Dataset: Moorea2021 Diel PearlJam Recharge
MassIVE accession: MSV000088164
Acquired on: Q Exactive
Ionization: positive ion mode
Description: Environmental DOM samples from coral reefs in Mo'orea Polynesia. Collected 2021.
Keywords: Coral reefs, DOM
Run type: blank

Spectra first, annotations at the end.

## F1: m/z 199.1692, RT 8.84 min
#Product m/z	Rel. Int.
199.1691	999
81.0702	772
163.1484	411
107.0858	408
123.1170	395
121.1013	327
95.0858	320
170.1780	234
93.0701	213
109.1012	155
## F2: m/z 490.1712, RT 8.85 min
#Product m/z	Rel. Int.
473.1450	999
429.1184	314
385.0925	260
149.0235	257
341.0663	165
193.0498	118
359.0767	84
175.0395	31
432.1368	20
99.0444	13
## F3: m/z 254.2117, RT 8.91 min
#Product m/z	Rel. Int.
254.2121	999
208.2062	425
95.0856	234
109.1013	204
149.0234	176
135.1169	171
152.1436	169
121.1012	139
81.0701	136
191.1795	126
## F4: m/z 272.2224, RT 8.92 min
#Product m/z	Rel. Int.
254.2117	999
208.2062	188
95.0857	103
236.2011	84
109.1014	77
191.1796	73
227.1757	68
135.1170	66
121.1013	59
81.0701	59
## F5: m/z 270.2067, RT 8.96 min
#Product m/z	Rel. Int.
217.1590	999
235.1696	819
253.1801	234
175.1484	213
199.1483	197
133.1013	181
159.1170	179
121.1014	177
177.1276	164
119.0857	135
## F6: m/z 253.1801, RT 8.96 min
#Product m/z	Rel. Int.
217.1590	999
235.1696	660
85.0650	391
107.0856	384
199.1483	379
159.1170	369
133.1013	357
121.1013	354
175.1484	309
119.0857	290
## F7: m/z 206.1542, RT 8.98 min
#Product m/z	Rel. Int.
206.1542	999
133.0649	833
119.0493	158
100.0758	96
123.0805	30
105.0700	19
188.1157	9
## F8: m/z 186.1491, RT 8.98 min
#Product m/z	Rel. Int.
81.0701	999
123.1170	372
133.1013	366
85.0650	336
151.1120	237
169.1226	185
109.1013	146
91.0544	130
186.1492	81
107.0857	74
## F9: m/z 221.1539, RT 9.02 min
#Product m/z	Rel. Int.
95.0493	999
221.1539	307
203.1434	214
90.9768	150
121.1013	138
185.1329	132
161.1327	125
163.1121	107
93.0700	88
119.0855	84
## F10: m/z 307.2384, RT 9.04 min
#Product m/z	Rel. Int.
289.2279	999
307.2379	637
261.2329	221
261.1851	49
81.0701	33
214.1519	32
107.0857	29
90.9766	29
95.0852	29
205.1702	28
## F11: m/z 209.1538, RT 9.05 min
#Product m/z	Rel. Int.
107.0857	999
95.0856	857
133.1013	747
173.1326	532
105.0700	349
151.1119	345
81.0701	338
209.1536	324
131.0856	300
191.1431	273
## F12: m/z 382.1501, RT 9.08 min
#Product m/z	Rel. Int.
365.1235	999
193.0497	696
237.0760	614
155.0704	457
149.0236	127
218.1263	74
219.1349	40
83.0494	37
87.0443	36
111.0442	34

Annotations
F1 (199.1692): The ion is C12H23O2+.
Peak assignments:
81.0702 C6H9+
93.0701 C7H9+
95.0858 C7H11+
107.0858 C8H11+ (loss of C4H12O2)
109.1012 C8H13+ (loss of C4H10O2)
121.1013 C9H13+ (loss of C3H10O2)
123.1170 C9H15+ (loss of C3H8O2)
163.1484 C12H19+ (loss of 2 H2O)
199.1691 precursor
F2 (490.1712): Ion C24H28NO10+, likely [M+NH4]+ of C24H24O10; structure open. Class: Carboxylic acids and derivatives.
Ranked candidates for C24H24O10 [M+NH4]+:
0.22 O=C1OCCOCCOC(=O)c2ccc(cc2)C(=O)OCCOCCOC(=O)c2ccc1cc2
0.13 O=C1OCCOCCOC(=O)c2cccc(c2)C(=O)OCCOCCOC(=O)c2cccc1c2
0.05 O=C1OCCOCCOC(=O)c2ccccc2C(=O)OCCOCCOC(=O)c2ccccc21
0.60 other
Peak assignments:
149.0235 C8H5O3+
193.0498 C10H9O4+
341.0663 C18H13O7+
359.0767 C18H15O8+
385.0925 C20H17O8+
429.1184 C22H21O9+ (loss of C2H7NO)
473.1450 C24H25O10+ (loss of NH3)
F3 (254.2117): The ion is C15H28NO2+. Confidence 0.99.
Peak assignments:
81.0701 C6H9+
95.0856 C7H11+
109.1013 C8H13+
121.1012 C9H13+
135.1169 C10H15+
152.1436 C10H18N+
191.1795 C14H23+ (loss of CH5NO2)
208.2062 C14H26N+ (loss of CH2O2)
254.2121 precursor
F4 (272.2224): Ion C15H30NO3+, likely [M+H]+ of C15H29NO3; structure open. Confidence 0.98.
Ranked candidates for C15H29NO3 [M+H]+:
0.16 15-amino-15-oxopentadecanoic acid, NC(=O)CCCCCCCCCCCCCC(=O)O (in silico)
0.84 other
Peak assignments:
81.0701 C6H9+
95.0857 C7H11+
109.1014 C8H13+
121.1013 C9H13+
135.1170 C10H15+
191.1796 C14H23+ (loss of CH7NO3)
208.2062 C14H26N+ (loss of CH2O2 + H2O)
236.2011 C15H26NO+ (loss of 2 H2O)
254.2117 C15H28NO2+ (loss of H2O)
F5 (270.2067): Ion C15H28NO3+, likely [M+NH4]+ of C15H24O3; structure open.
Peak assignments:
119.0857 C9H11+
121.1014 C9H13+
133.1013 C10H13+
159.1170 C12H15+
175.1484 C13H19+ (loss of C2H9NO3)
177.1276 C12H17O+ (loss of C3H11NO2)
199.1483 C15H19+ (loss of H9NO3)
217.1590 C15H21O+ (loss of 2 H2O + NH3)
235.1696 C15H23O2+ (loss of H2O + NH3)
253.1801 C15H25O3+ (loss of NH3)
F6 (253.1801): The ion is C15H25O3+.
Peak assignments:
85.0650 C5H9O+
107.0856 C8H11+
119.0857 C9H11+
121.1013 C9H13+
133.1013 C10H13+
159.1170 C12H15+ (loss of C3H10O3)
175.1484 C13H19+ (loss of C2H6O3)
199.1483 C15H19+ (loss of 3 H2O)
217.1590 C15H21O+ (loss of 2 H2O)
235.1696 C15H23O2+ (loss of H2O)
F7 (206.1542): Ion C13H20NO+, likely [M+H]+ of C13H19NO; structure open. Class: Benzene and substituted derivatives. Confidence 0.99.
Peak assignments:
100.0758 C5H10NO+
119.0493 C8H7O+ (loss of C5H13N)
133.0649 C9H9O+ (loss of C4H11N)
206.1542 precursor
F8 (186.1491): The ion is C10H20NO2+. Confidence 1.00.
Peak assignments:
81.0701 C6H9+
85.0650 C5H9O+
91.0544 C7H7+ (loss of C3H13NO2)
107.0857 C8H11+ (loss of C2H9NO2)
109.1013 C8H13+ (loss of C2H7NO2)
123.1170 C9H15+ (loss of CH5NO2)
133.1013 C10H13+ (loss of 2 H2O + NH3)
151.1120 C10H15O+ (loss of H2O + NH3)
169.1226 C10H17O2+ (loss of NH3)
186.1492 precursor
F9 (221.1539): The ion is C14H21O2+. Confidence 1.00.
Peak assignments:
93.0700 C7H9+
95.0493 C6H7O+
119.0855 C9H11+
121.1013 C9H13+
161.1327 C12H17+ (loss of C2H4O2)
163.1121 C11H15O+ (loss of C3H6O)
185.1329 C14H17+ (loss of 2 H2O)
203.1434 C14H19O+ (loss of H2O)
221.1539 precursor
F10 (307.2384): The ion is C18H31N2O2+.
Peak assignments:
261.1851 C17H25O2+ (loss of CH6N2)
261.2329 C17H29N2+ (loss of CH2O2)
289.2279 C18H29N2O+ (loss of H2O)
307.2379 precursor
F11 (209.1538): The ion is C13H21O2+. Confidence 1.00.
Peak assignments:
81.0701 C6H9+
95.0856 C7H11+
105.0700 C8H9+
107.0857 C8H11+
131.0856 C10H11+ (loss of C3H10O2)
133.1013 C10H13+ (loss of C3H8O2)
151.1119 C10H15O+ (loss of C3H6O)
173.1326 C13H17+ (loss of 2 H2O)
191.1431 C13H19O+ (loss of H2O)
209.1536 precursor
F12 (382.1501): Ion C18H24NO8+, likely [M+NH4]+ of C18H20O8; structure open. Class: Carboxylic acids and derivatives. Confidence 0.94.
Ranked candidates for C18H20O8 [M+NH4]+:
0.15 O=C1CCCCC(=O)OCCOC(=O)c2cccc(c2)C(=O)OCCO1
0.05 O=C1CCCCC(=O)OCCOC(=O)c2ccccc2C(=O)OCCO1 (in silico)
0.03 O=C1CCCCC(=O)OCCOC(=O)c2ccc(cc2)C(=O)OCCO1 (in silico)
0.77 other
Peak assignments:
149.0236 C8H5O3+
155.0704 C8H11O3+
193.0497 C10H9O4+
237.0760 C12H13O5+
365.1235 C18H21O8+ (loss of NH3)
